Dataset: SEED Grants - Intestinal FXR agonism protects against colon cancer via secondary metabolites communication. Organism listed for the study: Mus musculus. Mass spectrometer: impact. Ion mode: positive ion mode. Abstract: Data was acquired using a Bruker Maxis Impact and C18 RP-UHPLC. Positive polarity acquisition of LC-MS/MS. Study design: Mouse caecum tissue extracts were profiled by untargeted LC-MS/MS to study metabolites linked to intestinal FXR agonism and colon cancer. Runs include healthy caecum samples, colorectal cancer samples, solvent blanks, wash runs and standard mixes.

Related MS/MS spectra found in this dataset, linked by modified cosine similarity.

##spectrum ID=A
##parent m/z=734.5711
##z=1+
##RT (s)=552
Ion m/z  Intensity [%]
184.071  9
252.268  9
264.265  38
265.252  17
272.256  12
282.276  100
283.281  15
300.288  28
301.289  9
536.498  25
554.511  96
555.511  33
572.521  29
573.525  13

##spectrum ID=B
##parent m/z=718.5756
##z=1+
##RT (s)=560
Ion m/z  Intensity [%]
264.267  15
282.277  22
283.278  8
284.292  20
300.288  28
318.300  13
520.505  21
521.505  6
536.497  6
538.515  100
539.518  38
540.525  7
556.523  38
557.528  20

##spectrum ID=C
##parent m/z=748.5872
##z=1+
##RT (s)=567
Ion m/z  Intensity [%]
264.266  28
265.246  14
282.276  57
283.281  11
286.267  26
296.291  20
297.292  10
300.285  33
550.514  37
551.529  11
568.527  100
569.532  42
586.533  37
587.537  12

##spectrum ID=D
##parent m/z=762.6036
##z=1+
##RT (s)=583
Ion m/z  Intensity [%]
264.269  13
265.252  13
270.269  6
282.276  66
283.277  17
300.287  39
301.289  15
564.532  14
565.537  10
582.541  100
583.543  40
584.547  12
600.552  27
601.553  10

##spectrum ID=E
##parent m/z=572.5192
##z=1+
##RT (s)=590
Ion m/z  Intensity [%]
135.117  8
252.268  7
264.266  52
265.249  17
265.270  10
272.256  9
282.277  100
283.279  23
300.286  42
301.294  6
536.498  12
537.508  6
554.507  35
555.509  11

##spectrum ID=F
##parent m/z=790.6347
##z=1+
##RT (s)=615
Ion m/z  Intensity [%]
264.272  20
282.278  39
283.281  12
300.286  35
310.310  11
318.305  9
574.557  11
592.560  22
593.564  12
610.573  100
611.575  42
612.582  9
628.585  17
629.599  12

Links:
A - E: 162.052 (+C6H10O5)
D - A: 28.032 (+C2H4)
A - B: 15.996 (+O)
C - A: 14.016 (+CH2)
F - A: 56.064 (+C4H8)

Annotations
E: Likely formula C34H69NO5 ([M+H]+, ion C34H70NO5+).
A: Likely formula C40H79NO10 ([M+H]+, ion C40H80NO10+). Likely class: Sphingolipids.
D: Fragments: 582.541 C36H72NO4+, 282.276 C18H36NO+. Likely formula C42H83NO10 ([M+H]+, ion C42H84NO10+). Likely class: Sphingolipids.
B: Assigned ions: 556.523 C34H70NO4+, 538.515 C34H68NO3+, 300.288 C18H38NO2+. Likely formula C40H79NO9 ([M+H]+, ion C40H80NO9+). Likely class: Fatty Acyls.
C: Fragment formulas: 568.527 C35H70NO4+, 282.276 C18H36NO+. Likely formula C41H81NO10 ([M+H]+, ion C41H82NO10+).
F: Fragments: 610.573 C38H76NO4+, 300.286 C18H38NO2+, 282.278 C18H36NO+. Likely formula C44H87NO10 ([M+H]+, ion C44H88NO10+). Likely class: Fatty Acyls.
